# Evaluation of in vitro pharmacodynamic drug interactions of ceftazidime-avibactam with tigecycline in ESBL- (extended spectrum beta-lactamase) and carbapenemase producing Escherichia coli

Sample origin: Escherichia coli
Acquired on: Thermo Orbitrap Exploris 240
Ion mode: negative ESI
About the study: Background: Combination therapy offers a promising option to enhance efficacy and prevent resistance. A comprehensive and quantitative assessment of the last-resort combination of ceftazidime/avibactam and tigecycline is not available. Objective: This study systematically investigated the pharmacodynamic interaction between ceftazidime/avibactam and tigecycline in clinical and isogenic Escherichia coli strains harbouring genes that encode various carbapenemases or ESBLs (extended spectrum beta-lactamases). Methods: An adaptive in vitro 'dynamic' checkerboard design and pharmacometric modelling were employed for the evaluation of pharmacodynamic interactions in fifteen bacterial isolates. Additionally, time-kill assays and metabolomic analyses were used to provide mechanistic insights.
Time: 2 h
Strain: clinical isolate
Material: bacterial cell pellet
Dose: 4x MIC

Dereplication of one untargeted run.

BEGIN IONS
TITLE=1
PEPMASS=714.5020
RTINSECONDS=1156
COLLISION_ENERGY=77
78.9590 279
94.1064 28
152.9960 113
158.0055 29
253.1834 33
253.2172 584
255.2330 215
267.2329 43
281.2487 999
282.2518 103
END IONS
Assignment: Not annotated.

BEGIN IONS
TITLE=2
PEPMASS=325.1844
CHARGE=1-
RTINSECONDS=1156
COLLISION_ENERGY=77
79.9575 312
119.0504 111 C8H7O-
183.0116 307 C8H7O3S-
184.0210 57 C8H8O3S-•
277.0857 41
287.1219 38
325.1848 999 precursor
END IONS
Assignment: Ion C18H29O3S-, likely [M-H]- of C18H30O3S; structure open.
Chance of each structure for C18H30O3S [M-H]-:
- 0.14 4-dodecan-3-ylbenzenesulfonic acid, CCCCCCCCCC(CC)c1ccc(S(=O)(=O)O)cc1
- 0.05 2-dodecan-3-ylbenzenesulfonic acid, CCCCCCCCCC(CC)c1ccccc1S(=O)(=O)O
- 0.05 4-dodecan-2-ylbenzenesulfonic acid, CCCCCCCCCCC(C)c1ccc(S(=O)(=O)O)cc1
- 0.76 not listed

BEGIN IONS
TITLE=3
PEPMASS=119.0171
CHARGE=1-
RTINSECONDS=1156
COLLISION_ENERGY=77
59.9675 107
60.9753 137 CHOS-
76.9701 672 CHO2S-
77.1036 33
77.1096 33
101.0067 90 C4H5OS-
119.0171 999 precursor
END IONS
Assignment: Best ion formula, uncertain: C4H7O2S-. Class: Sulfonyls.

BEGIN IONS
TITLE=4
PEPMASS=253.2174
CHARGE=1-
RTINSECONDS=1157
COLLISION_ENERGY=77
57.0255 42
154.1418 54
209.1556 186 C13H21O2-
240.9896 49
253.2176 999 precursor
END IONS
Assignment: Composition C16H29O2-; not identified further. Possibly formed in the source.

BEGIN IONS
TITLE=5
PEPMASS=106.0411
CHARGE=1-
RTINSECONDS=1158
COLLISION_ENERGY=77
41.0146 855
64.0069 18
64.0194 92 C4H2N-
65.0146 138 C3HN2-
106.0412 999 precursor
END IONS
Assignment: Composition C5H4N3-; not identified further.

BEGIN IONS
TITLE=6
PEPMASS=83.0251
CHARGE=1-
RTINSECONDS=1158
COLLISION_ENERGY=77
40.0067 50
40.0193 54 C2H2N-
41.0146 254
41.9985 118 CNO-
65.0148 21 C3HN2-
68.0016 33 C2N2O-•
83.0252 999 precursor
END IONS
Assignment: Composition C3H3N2O-; not identified further.

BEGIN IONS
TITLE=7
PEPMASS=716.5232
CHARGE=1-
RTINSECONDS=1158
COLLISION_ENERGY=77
78.9591 131 O3P-
140.0119 50 C2H7NO4P-
196.0379 24
253.2174 41 C16H29O2-
255.2330 374 C16H31O2-
281.2486 999 C18H33O2-
452.2788 24
END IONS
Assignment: phosphatidylethanolamine; PE 16:0_18:1; C39H76NO8P; [M-H]-.

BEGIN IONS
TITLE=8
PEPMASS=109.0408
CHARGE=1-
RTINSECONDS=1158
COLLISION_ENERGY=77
40.0192 89 C2H2N-
41.9986 119 CNO-
50.0034 70 C3N-
58.0299 131
65.0148 89 C3HN2-
67.0303 999 C3H3N2-
82.0299 259 C4H4NO-
91.0459 55
109.0410 917 precursor
END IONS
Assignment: Ion C5H5N2O-, likely [M-H]- of C5H6N2O; structure open.
Chance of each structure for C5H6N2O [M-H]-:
- 0.30 N-[(Z)-2-cyanoethenyl]acetamide, CC(=O)NC=CC#N
- 0.08 N-(1-cyanoethenyl)acetamide, C=C(C#N)NC(C)=O
- 0.62 not listed

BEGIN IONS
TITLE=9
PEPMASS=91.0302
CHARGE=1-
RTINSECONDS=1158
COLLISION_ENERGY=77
40.0193 128
50.0037 279 C3N-
64.0069 70 C3N2-•
64.0195 121 C4H2N-
91.0304 999 precursor
END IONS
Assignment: Composition C5H3N2-; not identified further.

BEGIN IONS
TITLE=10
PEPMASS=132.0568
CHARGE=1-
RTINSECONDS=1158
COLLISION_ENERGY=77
40.0193 395 C2H2N-
50.0038 454 C3N-
65.0146 656 C3HN2-
67.0304 540 C3H3N2-
91.0302 448 C5H3N2-
132.0574 999 precursor
END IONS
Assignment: Ion C7H6N3-, likely [M-H]- of C7H7N3; structure open.

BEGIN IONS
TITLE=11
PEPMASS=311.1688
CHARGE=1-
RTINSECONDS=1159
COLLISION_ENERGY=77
56.0035 29
79.9574 292
119.0505 112 C8H7O-
119.0601 29
183.0121 285 C8H7O3S-
184.0195 46 C8H8O3S-•
311.1691 999 precursor
END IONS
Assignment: Ion C17H27O3S-, likely [M-H]- of C17H28O3S; structure open.
Chance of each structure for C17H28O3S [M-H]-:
- 0.14 4-undecan-3-ylbenzenesulfonic acid, CCCCCCCCC(CC)c1ccc(S(=O)(=O)O)cc1
- 0.08 4-undecan-2-ylbenzenesulfonic acid, CCCCCCCCCC(C)c1ccc(S(=O)(=O)O)cc1
- 0.78 not listed

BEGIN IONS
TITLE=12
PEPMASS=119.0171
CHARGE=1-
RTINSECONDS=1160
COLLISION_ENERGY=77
49.9341 33
59.9674 121
60.9753 167 CHOS-
76.9701 697 CHO2S-
94.9812 53
101.0064 71 C4H5OS-
101.9249 35
119.0172 999 precursor
END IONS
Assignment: Best ion formula, uncertain: C4H7O2S-.

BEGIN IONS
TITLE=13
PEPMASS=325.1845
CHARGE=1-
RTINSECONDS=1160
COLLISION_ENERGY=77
79.9574 288
94.8994 41
119.0509 76 C8H7O-
183.0122 255 C8H7O3S-
325.1848 999 precursor
END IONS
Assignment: Ion C18H29O3S-, likely [M-H]- of C18H30O3S; structure open. Class: Benzene and substituted derivatives.
Chance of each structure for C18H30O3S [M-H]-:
- 0.14 4-dodecan-3-ylbenzenesulfonic acid, CCCCCCCCCC(CC)c1ccc(S(=O)(=O)O)cc1
- 0.05 2-dodecan-3-ylbenzenesulfonic acid, CCCCCCCCCC(CC)c1ccccc1S(=O)(=O)O
- 0.05 4-dodecan-2-ylbenzenesulfonic acid, CCCCCCCCCCC(C)c1ccc(S(=O)(=O)O)cc1
- 0.76 not listed

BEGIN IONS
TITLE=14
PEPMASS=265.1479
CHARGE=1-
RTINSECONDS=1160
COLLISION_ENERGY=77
59.0140 999 C2H3O2-
79.9576 224
96.9602 924 HO4S-
265.1481 734 precursor
END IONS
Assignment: Ion C12H25O4S-, likely [M-H]- of C12H26O4S; structure open.
Chance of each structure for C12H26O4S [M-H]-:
- 0.26 Dodecyl sulfate, CCCCCCCCCCCCOS(=O)(=O)O
- 0.74 not listed

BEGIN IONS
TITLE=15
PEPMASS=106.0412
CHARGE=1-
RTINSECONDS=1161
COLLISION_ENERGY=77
41.0146 999
64.0068 21
64.0193 87 C4H2N-
65.0146 115 C3HN2-
106.0413 762 precursor
END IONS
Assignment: Ion C5H4N3-, likely [M-H]- of C5H5N3; structure open.

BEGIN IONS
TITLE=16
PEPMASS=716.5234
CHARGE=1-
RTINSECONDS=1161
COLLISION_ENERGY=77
78.9591 133 O3P-
140.0122 49 C2H7NO4P-
196.0378 30
253.2166 51 C16H29O2-
255.2330 402 C16H31O2-
281.2487 999 C18H33O2-
452.2778 25
END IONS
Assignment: PE 16:0_18:1, C39H76NO8P, [M-H]-; phosphatidylethanolamine by its class-specific fragments.

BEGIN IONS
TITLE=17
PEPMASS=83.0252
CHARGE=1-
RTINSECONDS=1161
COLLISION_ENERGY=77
40.0068 236
40.0194 138 C2H2N-
41.0146 698
41.9986 131 CNO-
83.0251 999 precursor
END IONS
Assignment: Ion C3H3N2O-, likely [M-H]- of C3H4N2O; structure open.
Chance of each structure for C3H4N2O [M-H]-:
- 0.31 N-cyanoacetamide, CC(=O)NC#N
- 0.69 not listed

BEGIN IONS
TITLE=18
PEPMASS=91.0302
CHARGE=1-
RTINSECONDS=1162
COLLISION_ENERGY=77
40.0194 82
50.0036 396 C3N-
64.0067 67 C3N2-•
64.0194 146 C4H2N-
91.0302 999 precursor
END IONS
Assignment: Composition C5H3N2-; not identified further.

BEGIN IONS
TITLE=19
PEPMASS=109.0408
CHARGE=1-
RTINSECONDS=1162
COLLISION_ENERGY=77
40.0193 113 C2H2N-
41.9987 195 CNO-
50.0038 121 C3N-
58.0299 85
63.0505 48
65.0145 69 C3HN2-
67.0303 999 C3H3N2-
68.0144 50 C3H2NO-
82.0299 222 C4H4NO-
109.0407 752 precursor
END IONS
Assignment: Ion C5H5N2O-, likely [M-H]- of C5H6N2O; structure open.
Chance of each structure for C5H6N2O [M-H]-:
- 0.30 N-[(Z)-2-cyanoethenyl]acetamide, CC(=O)NC=CC#N
- 0.08 N-(1-cyanoethenyl)acetamide, C=C(C#N)NC(C)=O
- 0.62 not listed

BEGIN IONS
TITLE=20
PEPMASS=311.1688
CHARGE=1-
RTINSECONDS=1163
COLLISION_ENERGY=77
50.9968 24
79.9575 196
97.0596 26
119.0502 57 C8H7O-
147.1249 26
183.0123 191 C8H7O3S-
184.0193 45 C8H8O3S-•
274.8839 26
296.0965 25
311.1691 999 precursor
END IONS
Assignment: Ion C17H27O3S-, likely [M-H]- of C17H28O3S; structure open. Class: Benzene and substituted derivatives.
Chance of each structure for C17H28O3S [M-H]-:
- 0.14 4-undecan-3-ylbenzenesulfonic acid, CCCCCCCCC(CC)c1ccc(S(=O)(=O)O)cc1
- 0.08 4-undecan-2-ylbenzenesulfonic acid, CCCCCCCCCC(C)c1ccc(S(=O)(=O)O)cc1
- 0.78 not listed
